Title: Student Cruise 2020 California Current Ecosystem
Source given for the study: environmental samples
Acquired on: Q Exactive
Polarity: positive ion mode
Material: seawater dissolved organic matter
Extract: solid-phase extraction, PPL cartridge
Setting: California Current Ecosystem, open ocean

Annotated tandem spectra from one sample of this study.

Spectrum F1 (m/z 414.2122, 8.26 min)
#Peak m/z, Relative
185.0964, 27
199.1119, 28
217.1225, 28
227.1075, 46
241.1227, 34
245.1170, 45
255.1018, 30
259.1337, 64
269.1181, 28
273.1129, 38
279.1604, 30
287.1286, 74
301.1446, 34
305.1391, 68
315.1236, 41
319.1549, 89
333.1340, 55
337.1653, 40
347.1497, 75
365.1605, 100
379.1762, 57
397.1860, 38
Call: Likely formula C20H28O8 ([M+NH4]+, ion C20H32NO8+). Confidence 0.99.
Peak assignments: m/z 185.0964 C13H13O+; m/z 199.1119 C14H15O+; m/z 217.1225 C14H17O2+; m/z 227.1075 C15H15O2+; m/z 269.1181 C17H17O3+; m/z 279.1604 C16H23O4+; m/z 287.1286 C17H19O4+; m/z 301.1446 C18H21O4+; m/z 305.1391 C17H21O5+; m/z 315.1236 C18H19O5+; m/z 319.1549 C18H23O5+; m/z 333.1340 C18H21O6+; m/z 337.1653 C18H25O6+; m/z 347.1497 C19H23O6+; m/z 365.1605 C19H25O7+; m/z 379.1762 C20H27O7+; m/z 397.1860 C20H29O8+

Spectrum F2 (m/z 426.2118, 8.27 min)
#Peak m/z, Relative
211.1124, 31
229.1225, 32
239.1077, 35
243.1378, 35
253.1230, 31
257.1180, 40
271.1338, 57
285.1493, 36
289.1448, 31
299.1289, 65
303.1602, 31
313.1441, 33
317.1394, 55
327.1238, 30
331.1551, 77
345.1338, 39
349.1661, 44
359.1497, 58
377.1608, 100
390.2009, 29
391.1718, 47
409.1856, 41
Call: Likely formula C21H28O8 ([M+NH4]+, ion C21H32NO8+). Confidence 0.97.
Peak assignments: m/z 211.1124 C15H15O+; m/z 229.1225 C15H17O2+; m/z 243.1378 C16H19O2+; m/z 285.1493 C18H21O3+; m/z 289.1448 C17H21O4+; m/z 299.1289 C18H19O4+; m/z 303.1602 C18H23O4+; m/z 313.1441 C19H21O4+; m/z 317.1394 C18H21O5+; m/z 327.1238 C19H19O5+; m/z 331.1551 C19H23O5+; m/z 345.1338 C19H21O6+; m/z 349.1661 C19H25O6+; m/z 359.1497 C20H23O6+; m/z 377.1608 C20H25O7+

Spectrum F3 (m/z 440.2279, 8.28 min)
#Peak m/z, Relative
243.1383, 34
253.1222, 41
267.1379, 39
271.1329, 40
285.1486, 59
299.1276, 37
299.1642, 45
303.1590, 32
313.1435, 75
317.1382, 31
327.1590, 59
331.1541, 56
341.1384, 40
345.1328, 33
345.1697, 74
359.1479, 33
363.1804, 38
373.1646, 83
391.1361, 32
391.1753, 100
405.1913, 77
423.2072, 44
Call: Ion formula C22H34NO8+; adduct and structure open. Confidence 1.00.
Peak assignments: m/z 243.1383 C16H19O2+; m/z 299.1642 C19H23O3+; m/z 313.1435 C19H21O4+; m/z 331.1541 C19H23O5+; m/z 341.1384 C20H21O5+; m/z 345.1697 C20H25O5+; m/z 363.1804 C20H27O6+; m/z 391.1753 C21H27O7+; m/z 405.1913 C22H29O7+

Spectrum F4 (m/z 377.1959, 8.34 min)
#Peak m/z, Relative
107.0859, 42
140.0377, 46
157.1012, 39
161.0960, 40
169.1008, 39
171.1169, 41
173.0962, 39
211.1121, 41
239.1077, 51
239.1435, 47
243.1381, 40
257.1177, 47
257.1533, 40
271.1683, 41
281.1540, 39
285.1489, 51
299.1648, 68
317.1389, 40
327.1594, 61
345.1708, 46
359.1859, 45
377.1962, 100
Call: Ion formula C21H29O6+; adduct and structure open. Confidence 1.00.
Peak assignments: m/z 107.0859 C8H11+; m/z 157.1012 C12H13+; m/z 161.0960 C11H13O+; m/z 169.1008 C13H13+; m/z 171.1169 C13H15+; m/z 173.0962 C12H13O+; m/z 211.1121 C15H15O+; m/z 239.1435 C17H19O+; m/z 243.1381 C16H19O2+; m/z 257.1177 C16H17O3+; m/z 281.1540 C19H21O2+; m/z 285.1489 C18H21O3+; m/z 299.1648 C19H23O3+; m/z 317.1389 C18H21O5+; m/z 327.1594 C20H23O4+; m/z 345.1708 C20H25O5+; m/z 359.1859 C21H27O5+; m/z 377.1962 C21H29O6+ precursor

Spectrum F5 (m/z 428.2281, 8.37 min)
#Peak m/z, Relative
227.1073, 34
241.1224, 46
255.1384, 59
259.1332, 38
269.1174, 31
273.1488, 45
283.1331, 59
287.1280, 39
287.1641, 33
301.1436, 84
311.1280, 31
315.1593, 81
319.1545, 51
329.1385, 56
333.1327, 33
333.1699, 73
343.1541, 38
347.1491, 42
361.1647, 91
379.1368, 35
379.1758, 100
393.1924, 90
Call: Likely formula C21H30O8 ([M+NH4]+, ion C21H34NO8+). Confidence 0.99.
Peak assignments: m/z 227.1073 C15H15O2+; m/z 283.1331 C18H19O3+; m/z 287.1641 C18H23O3+; m/z 301.1436 C18H21O4+; m/z 311.1280 C19H19O4+; m/z 315.1593 C19H23O4+; m/z 319.1545 C18H23O5+; m/z 329.1385 C19H21O5+; m/z 333.1699 C19H25O5+; m/z 343.1541 C20H23O5+; m/z 347.1491 C19H23O6+; m/z 361.1647 C20H25O6+; m/z 379.1758 C20H27O7+; m/z 393.1924 C21H29O7+

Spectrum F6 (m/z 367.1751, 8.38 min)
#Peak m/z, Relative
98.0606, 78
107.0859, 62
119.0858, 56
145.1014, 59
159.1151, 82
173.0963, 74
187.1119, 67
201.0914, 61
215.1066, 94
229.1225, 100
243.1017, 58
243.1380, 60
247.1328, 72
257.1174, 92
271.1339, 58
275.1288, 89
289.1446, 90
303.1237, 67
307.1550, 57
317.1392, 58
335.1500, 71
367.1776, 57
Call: Ion formula C19H27O7+; adduct and structure open. Confidence 1.00.
Peak assignments: m/z 107.0859 C8H11+; m/z 119.0858 C9H11+; m/z 145.1014 C11H13+; m/z 173.0963 C12H13O+; m/z 187.1119 C13H15O+; m/z 201.0914 C13H13O2+; m/z 215.1066 C14H15O2+; m/z 229.1225 C15H17O2+; m/z 243.1380 C16H19O2+; m/z 247.1328 C15H19O3+; m/z 257.1174 C16H17O3+; m/z 271.1339 C17H19O3+; m/z 275.1288 C16H19O4+; m/z 289.1446 C17H21O4+; m/z 303.1237 C17H19O5+; m/z 307.1550 C17H23O5+; m/z 317.1392 C18H21O5+; m/z 335.1500 C18H23O6+; m/z 367.1776 C19H27O7+ precursor

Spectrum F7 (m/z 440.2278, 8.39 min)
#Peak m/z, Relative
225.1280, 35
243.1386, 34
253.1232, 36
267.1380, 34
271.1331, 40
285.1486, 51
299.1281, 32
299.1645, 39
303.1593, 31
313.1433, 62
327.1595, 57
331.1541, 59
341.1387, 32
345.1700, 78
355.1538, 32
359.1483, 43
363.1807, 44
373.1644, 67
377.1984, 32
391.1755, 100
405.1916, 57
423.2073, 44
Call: Likely formula C22H30O8 ([M+NH4]+, ion C22H34NO8+). Confidence 0.96.
Peak assignments: m/z 225.1280 C16H17O+; m/z 243.1386 C16H19O2+; m/z 299.1645 C19H23O3+; m/z 303.1593 C18H23O4+; m/z 327.1595 C20H23O4+; m/z 331.1541 C19H23O5+; m/z 341.1387 C20H21O5+; m/z 345.1700 C20H25O5+; m/z 363.1807 C20H27O6+; m/z 391.1755 C21H27O7+; m/z 405.1916 C22H29O7+

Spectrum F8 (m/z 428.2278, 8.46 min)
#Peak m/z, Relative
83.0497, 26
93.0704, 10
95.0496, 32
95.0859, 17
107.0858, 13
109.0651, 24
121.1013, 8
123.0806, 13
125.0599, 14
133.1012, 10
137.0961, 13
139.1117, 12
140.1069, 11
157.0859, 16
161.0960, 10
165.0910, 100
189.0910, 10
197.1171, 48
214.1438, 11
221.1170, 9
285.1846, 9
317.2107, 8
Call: Likely formula C21H30O8 ([M+NH4]+, ion C21H34NO8+). Confidence 0.95.
Peak assignments: m/z 83.0497 C5H7O+; m/z 93.0704 C7H9+; m/z 95.0496 C6H7O+; m/z 95.0859 C7H11+; m/z 107.0858 C8H11+; m/z 109.0651 C7H9O+; m/z 121.1013 C9H13+; m/z 123.0806 C8H11O+; m/z 125.0599 C7H9O2+; m/z 133.1012 C10H13+; m/z 137.0961 C9H13O+; m/z 139.1117 C9H15O+; m/z 157.0859 C8H13O3+; m/z 161.0960 C11H13O+; m/z 165.0910 C10H13O2+; m/z 189.0910 C12H13O2+; m/z 197.1171 C11H17O3+; m/z 214.1438 C11H20NO3+; m/z 221.1170 C13H17O3+

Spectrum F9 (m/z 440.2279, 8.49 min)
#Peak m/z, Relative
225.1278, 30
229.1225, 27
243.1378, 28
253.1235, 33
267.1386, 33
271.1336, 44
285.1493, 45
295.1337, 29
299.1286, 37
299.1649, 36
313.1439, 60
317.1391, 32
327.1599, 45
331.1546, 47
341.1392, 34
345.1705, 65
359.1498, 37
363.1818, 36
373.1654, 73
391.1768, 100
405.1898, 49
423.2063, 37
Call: Likely formula C22H30O8 ([M+NH4]+, ion C22H34NO8+). Confidence 0.97.
Peak assignments: m/z 225.1278 C16H17O+; m/z 229.1225 C15H17O2+; m/z 243.1378 C16H19O2+; m/z 295.1337 C19H19O3+; m/z 299.1649 C19H23O3+; m/z 313.1439 C19H21O4+; m/z 327.1599 C20H23O4+; m/z 331.1546 C19H23O5+; m/z 341.1392 C20H21O5+; m/z 345.1705 C20H25O5+; m/z 359.1498 C20H23O6+; m/z 363.1818 C20H27O6+; m/z 373.1654 C21H25O6+; m/z 391.1768 C21H27O7+

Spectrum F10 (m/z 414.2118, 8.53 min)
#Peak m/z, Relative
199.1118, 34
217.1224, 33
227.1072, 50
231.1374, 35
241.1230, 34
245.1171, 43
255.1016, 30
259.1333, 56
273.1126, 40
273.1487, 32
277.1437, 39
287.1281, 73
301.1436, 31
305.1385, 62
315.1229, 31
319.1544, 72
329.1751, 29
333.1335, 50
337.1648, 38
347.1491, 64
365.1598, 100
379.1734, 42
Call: Likely formula C20H28O8 ([M+NH4]+, ion C20H32NO8+). Confidence 0.97.
Peak assignments: m/z 199.1118 C14H15O+; m/z 217.1224 C14H17O2+; m/z 227.1072 C15H15O2+; m/z 273.1487 C17H21O3+; m/z 277.1437 C16H21O4+; m/z 287.1281 C17H19O4+; m/z 301.1436 C18H21O4+; m/z 305.1385 C17H21O5+; m/z 315.1229 C18H19O5+; m/z 319.1544 C18H23O5+; m/z 333.1335 C18H21O6+; m/z 337.1648 C18H25O6+; m/z 347.1491 C19H23O6+; m/z 365.1598 C19H25O7+

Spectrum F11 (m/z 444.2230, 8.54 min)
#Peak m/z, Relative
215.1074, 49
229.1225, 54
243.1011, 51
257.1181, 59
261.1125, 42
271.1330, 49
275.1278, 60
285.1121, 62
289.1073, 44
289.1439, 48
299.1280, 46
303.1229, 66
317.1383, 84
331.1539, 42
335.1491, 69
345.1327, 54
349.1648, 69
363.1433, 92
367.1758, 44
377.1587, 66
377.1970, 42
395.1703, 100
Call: Likely formula C21H30O9 ([M+NH4]+, ion C21H34NO9+). Confidence 0.94.
Peak assignments: m/z 215.1074 C14H15O2+; m/z 229.1225 C15H17O2+; m/z 299.1280 C18H19O4+; m/z 335.1491 C18H23O6+; m/z 349.1648 C19H25O6+; m/z 367.1758 C19H27O7+; m/z 395.1703 C20H27O8+

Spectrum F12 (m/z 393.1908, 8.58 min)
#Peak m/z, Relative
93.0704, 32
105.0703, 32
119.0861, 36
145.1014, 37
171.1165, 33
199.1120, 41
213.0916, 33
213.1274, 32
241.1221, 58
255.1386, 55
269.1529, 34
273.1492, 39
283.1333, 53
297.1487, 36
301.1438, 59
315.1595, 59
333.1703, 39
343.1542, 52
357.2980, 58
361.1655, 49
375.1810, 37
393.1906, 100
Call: Ion formula C21H29O7+; adduct and structure open. Confidence 0.98.
Peak assignments: m/z 93.0704 C7H9+; m/z 105.0703 C8H9+; m/z 119.0861 C9H11+; m/z 145.1014 C11H13+; m/z 171.1165 C13H15+; m/z 199.1120 C14H15O+; m/z 213.0916 C14H13O2+; m/z 213.1274 C15H17O+; m/z 241.1221 C16H17O2+; m/z 255.1386 C17H19O2+; m/z 273.1492 C17H21O3+; m/z 283.1333 C18H19O3+; m/z 297.1487 C19H21O3+; m/z 301.1438 C18H21O4+; m/z 315.1595 C19H23O4+; m/z 333.1703 C19H25O5+; m/z 343.1542 C20H23O5+; m/z 361.1655 C20H25O6+; m/z 375.1810 C21H27O6+; m/z 393.1906 C21H29O7+ precursor

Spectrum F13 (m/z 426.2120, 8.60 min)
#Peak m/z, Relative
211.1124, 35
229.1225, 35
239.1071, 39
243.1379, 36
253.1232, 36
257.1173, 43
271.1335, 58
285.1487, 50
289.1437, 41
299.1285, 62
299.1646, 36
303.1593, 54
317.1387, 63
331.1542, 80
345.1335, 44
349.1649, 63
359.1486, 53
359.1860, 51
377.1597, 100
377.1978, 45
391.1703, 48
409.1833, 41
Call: Likely formula C21H28O8 ([M+NH4]+, ion C21H32NO8+). Confidence 0.98.
Peak assignments: m/z 211.1124 C15H15O+; m/z 229.1225 C15H17O2+; m/z 243.1379 C16H19O2+; m/z 285.1487 C18H21O3+; m/z 289.1437 C17H21O4+; m/z 299.1285 C18H19O4+; m/z 299.1646 C19H23O3+; m/z 303.1593 C18H23O4+; m/z 317.1387 C18H21O5+; m/z 331.1542 C19H23O5+; m/z 345.1335 C19H21O6+; m/z 349.1649 C19H25O6+; m/z 377.1597 C20H25O7+

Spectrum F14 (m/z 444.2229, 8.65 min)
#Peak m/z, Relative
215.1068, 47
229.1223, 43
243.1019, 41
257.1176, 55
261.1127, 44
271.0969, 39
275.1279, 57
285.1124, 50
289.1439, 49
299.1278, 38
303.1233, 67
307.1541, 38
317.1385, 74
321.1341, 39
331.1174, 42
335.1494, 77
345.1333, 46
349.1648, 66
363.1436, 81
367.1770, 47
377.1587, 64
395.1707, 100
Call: Likely formula C21H30O9 ([M+NH4]+, ion C21H34NO9+). Confidence 0.94.
Peak assignments: m/z 215.1068 C14H15O2+; m/z 229.1223 C15H17O2+; m/z 243.1019 C15H15O3+; m/z 299.1278 C18H19O4+; m/z 307.1541 C17H23O5+; m/z 317.1385 C18H21O5+; m/z 335.1494 C18H23O6+; m/z 345.1333 C19H21O6+; m/z 349.1648 C19H25O6+; m/z 367.1770 C19H27O7+; m/z 395.1707 C20H27O8+

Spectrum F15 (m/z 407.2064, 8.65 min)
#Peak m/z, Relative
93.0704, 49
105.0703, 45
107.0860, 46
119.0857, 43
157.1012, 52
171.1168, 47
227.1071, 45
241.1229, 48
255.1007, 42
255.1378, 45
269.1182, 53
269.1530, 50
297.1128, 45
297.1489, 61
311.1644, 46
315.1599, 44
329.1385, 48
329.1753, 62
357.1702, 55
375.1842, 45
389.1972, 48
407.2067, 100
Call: Likely formula C22H30O7 ([M+H]+, ion C22H31O7+). Confidence 0.93.
Peak assignments: m/z 93.0704 C7H9+; m/z 105.0703 C8H9+; m/z 107.0860 C8H11+; m/z 119.0857 C9H11+; m/z 157.1012 C12H13+; m/z 171.1168 C13H15+; m/z 227.1071 C15H15O2+; m/z 241.1229 C16H17O2+; m/z 255.1378 C17H19O2+; m/z 297.1489 C19H21O3+; m/z 311.1644 C20H23O3+; m/z 315.1599 C19H23O4+; m/z 329.1385 C19H21O5+; m/z 329.1753 C20H25O4+; m/z 357.1702 C21H25O5+; m/z 389.1972 C22H29O6+; m/z 407.2067 C22H31O7+ precursor

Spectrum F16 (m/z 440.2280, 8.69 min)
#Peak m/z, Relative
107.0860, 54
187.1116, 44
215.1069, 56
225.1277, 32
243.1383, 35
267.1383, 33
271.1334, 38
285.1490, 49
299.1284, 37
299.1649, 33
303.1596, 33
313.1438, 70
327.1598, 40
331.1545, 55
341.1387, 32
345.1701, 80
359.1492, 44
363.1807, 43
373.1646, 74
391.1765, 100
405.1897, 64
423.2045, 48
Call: Likely formula C22H30O8 ([M+NH4]+, ion C22H34NO8+). Confidence 0.96.
Peak assignments: m/z 107.0860 C8H11+; m/z 187.1116 C13H15O+; m/z 215.1069 C14H15O2+; m/z 225.1277 C16H17O+; m/z 243.1383 C16H19O2+; m/z 299.1649 C19H23O3+; m/z 303.1596 C18H23O4+; m/z 313.1438 C19H21O4+; m/z 327.1598 C20H23O4+; m/z 331.1545 C19H23O5+; m/z 341.1387 C20H21O5+; m/z 345.1701 C20H25O5+; m/z 359.1492 C20H23O6+; m/z 363.1807 C20H27O6+; m/z 391.1765 C21H27O7+

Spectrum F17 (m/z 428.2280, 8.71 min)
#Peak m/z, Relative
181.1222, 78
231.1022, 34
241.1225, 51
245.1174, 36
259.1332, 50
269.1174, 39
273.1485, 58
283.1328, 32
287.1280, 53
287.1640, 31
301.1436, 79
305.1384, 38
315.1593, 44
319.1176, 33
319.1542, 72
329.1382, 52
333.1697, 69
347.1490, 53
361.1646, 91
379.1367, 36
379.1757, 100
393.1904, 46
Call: Likely formula C21H30O8 ([M+NH4]+, ion C21H34NO8+). Confidence 0.94.
Peak assignments: m/z 181.1222 C11H17O2+; m/z 231.1022 C14H15O3+; m/z 283.1328 C18H19O3+; m/z 301.1436 C18H21O4+; m/z 315.1593 C19H23O4+; m/z 319.1542 C18H23O5+; m/z 333.1697 C19H25O5+; m/z 347.1490 C19H23O6+; m/z 379.1757 C20H27O7+

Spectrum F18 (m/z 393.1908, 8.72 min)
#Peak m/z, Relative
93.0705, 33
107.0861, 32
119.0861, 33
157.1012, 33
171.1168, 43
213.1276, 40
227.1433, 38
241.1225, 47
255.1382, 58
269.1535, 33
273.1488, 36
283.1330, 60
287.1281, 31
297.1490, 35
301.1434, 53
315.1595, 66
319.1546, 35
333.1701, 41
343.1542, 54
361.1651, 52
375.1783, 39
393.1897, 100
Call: Ion formula C21H29O7+; adduct and structure open. Confidence 1.00.
Peak assignments: m/z 93.0705 C7H9+; m/z 107.0861 C8H11+; m/z 119.0861 C9H11+; m/z 157.1012 C12H13+; m/z 171.1168 C13H15+; m/z 213.1276 C15H17O+; m/z 227.1433 C16H19O+; m/z 241.1225 C16H17O2+; m/z 255.1382 C17H19O2+; m/z 269.1535 C18H21O2+; m/z 273.1488 C17H21O3+; m/z 283.1330 C18H19O3+; m/z 287.1281 C17H19O4+; m/z 297.1490 C19H21O3+; m/z 315.1595 C19H23O4+; m/z 319.1546 C18H23O5+; m/z 333.1701 C19H25O5+; m/z 343.1542 C20H23O5+; m/z 361.1651 C20H25O6+; m/z 393.1897 C21H29O7+ precursor

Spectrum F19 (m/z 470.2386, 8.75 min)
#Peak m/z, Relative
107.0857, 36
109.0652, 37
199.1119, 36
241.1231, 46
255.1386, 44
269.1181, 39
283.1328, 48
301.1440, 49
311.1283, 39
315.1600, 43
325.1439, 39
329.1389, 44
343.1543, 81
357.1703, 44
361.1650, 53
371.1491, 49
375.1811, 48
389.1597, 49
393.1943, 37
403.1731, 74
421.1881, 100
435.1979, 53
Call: Likely formula C23H32O9 ([M+NH4]+, ion C23H36NO9+). Confidence 0.95.
Peak assignments: m/z 107.0857 C8H11+; m/z 109.0652 C7H9O+; m/z 199.1119 C14H15O+; m/z 241.1231 C16H17O2+; m/z 255.1386 C17H19O2+; m/z 325.1439 C20H21O4+; m/z 343.1543 C20H23O5+; m/z 357.1703 C21H25O5+; m/z 361.1650 C20H25O6+; m/z 371.1491 C21H23O6+; m/z 375.1811 C21H27O6+; m/z 389.1597 C21H25O7+; m/z 421.1881 C22H29O8+

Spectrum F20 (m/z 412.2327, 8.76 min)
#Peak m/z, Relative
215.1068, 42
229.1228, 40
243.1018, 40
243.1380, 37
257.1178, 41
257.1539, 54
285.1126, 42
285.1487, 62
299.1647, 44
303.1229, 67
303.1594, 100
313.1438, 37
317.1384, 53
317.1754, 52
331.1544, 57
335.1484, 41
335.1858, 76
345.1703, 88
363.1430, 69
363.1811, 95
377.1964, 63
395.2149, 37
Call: Likely formula C21H30O7 ([M+NH4]+, ion C21H34NO7+). Confidence 1.00.
Peak assignments: m/z 215.1068 C14H15O2+; m/z 285.1487 C18H21O3+; m/z 299.1647 C19H23O3+; m/z 303.1594 C18H23O4+; m/z 313.1438 C19H21O4+; m/z 317.1384 C18H21O5+; m/z 317.1754 C19H25O4+; m/z 331.1544 C19H23O5+; m/z 335.1858 C19H27O5+; m/z 345.1703 C20H25O5+; m/z 363.1811 C20H27O6+; m/z 377.1964 C21H29O6+

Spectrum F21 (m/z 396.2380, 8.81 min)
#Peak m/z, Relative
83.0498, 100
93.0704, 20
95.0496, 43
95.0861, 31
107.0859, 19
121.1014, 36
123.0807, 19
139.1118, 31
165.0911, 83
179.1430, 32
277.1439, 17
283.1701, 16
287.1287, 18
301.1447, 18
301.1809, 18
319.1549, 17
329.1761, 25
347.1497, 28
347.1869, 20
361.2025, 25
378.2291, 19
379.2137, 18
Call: Ion formula C21H34NO6+; adduct and structure open. Confidence 1.00.
Peak assignments: m/z 83.0498 C5H7O+; m/z 93.0704 C7H9+; m/z 95.0496 C6H7O+; m/z 95.0861 C7H11+; m/z 107.0859 C8H11+; m/z 121.1014 C9H13+; m/z 123.0807 C8H11O+; m/z 139.1118 C9H15O+; m/z 165.0911 C10H13O2+; m/z 179.1430 C12H19O+; m/z 277.1439 C16H21O4+; m/z 283.1701 C19H23O2+; m/z 301.1447 C18H21O4+; m/z 301.1809 C19H25O3+; m/z 319.1549 C18H23O5+; m/z 329.1761 C20H25O4+; m/z 347.1869 C20H27O5+; m/z 361.2025 C21H29O5+; m/z 378.2291 C21H32NO5+; m/z 379.2137 C21H31O6+

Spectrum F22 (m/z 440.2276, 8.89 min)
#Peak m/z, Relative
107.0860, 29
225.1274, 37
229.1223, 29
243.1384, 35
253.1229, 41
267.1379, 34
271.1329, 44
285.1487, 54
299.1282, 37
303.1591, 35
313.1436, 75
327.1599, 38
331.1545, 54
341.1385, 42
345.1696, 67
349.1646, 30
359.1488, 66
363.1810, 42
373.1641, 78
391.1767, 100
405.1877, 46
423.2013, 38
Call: Likely formula C22H30O8 ([M+NH4]+, ion C22H34NO8+). Confidence 0.97.
Peak assignments: m/z 107.0860 C8H11+; m/z 225.1274 C16H17O+; m/z 229.1223 C15H17O2+; m/z 243.1384 C16H19O2+; m/z 303.1591 C18H23O4+; m/z 313.1436 C19H21O4+; m/z 327.1599 C20H23O4+; m/z 331.1545 C19H23O5+; m/z 341.1385 C20H21O5+; m/z 349.1646 C19H25O6+; m/z 363.1810 C20H27O6+; m/z 391.1767 C21H27O7+

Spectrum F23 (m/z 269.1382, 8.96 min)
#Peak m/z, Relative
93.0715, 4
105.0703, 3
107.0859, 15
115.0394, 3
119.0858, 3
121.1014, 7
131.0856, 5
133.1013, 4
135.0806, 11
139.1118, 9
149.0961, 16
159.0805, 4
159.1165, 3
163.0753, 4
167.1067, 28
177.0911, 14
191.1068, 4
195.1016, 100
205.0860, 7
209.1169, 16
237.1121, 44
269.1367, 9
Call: Likely formula C14H20O5 ([M+H]+, ion C14H21O5+). Confidence 0.97.
Peak assignments: m/z 107.0859 C8H11+; m/z 121.1014 C9H13+; m/z 131.0856 C10H11+; m/z 135.0806 C9H11O+; m/z 139.1118 C9H15O+; m/z 149.0961 C10H13O+; m/z 159.0805 C11H11O+; m/z 167.1067 C10H15O2+; m/z 177.0911 C11H13O2+; m/z 191.1068 C12H15O2+; m/z 195.1016 C11H15O3+; m/z 205.0860 C12H13O3+; m/z 237.1121 C13H17O4+; m/z 269.1367 C14H21O5+ precursor

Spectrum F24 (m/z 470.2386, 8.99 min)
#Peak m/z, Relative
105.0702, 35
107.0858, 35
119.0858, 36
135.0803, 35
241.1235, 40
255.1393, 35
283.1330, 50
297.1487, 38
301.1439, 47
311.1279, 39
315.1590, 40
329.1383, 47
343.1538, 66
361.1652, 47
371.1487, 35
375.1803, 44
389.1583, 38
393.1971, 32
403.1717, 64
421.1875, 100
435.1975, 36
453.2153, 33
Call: Likely formula C23H32O9 ([M+NH4]+, ion C23H36NO9+). Confidence 0.96.
Peak assignments: m/z 105.0702 C8H9+; m/z 107.0858 C8H11+; m/z 119.0858 C9H11+; m/z 135.0803 C9H11O+; m/z 241.1235 C16H17O2+; m/z 255.1393 C17H19O2+; m/z 361.1652 C20H25O6+; m/z 375.1803 C21H27O6+; m/z 421.1875 C22H29O8+

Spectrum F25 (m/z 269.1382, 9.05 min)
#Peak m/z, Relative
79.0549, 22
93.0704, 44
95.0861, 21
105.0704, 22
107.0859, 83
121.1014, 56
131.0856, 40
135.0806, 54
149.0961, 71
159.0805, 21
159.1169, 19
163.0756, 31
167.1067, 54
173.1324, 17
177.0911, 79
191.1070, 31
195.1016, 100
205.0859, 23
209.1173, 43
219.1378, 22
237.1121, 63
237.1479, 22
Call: Likely formula C14H20O5 ([M+H]+, ion C14H21O5+). Confidence 0.96.
Peak assignments: m/z 79.0549 C6H7+; m/z 93.0704 C7H9+; m/z 95.0861 C7H11+; m/z 105.0704 C8H9+; m/z 107.0859 C8H11+; m/z 121.1014 C9H13+; m/z 131.0856 C10H11+; m/z 135.0806 C9H11O+; m/z 149.0961 C10H13O+; m/z 159.0805 C11H11O+; m/z 159.1169 C12H15+; m/z 163.0756 C10H11O2+; m/z 167.1067 C10H15O2+; m/z 173.1324 C13H17+; m/z 177.0911 C11H13O2+; m/z 191.1070 C12H15O2+; m/z 195.1016 C11H15O3+; m/z 205.0859 C12H13O3+; m/z 209.1173 C12H17O3+; m/z 237.1121 C13H17O4+
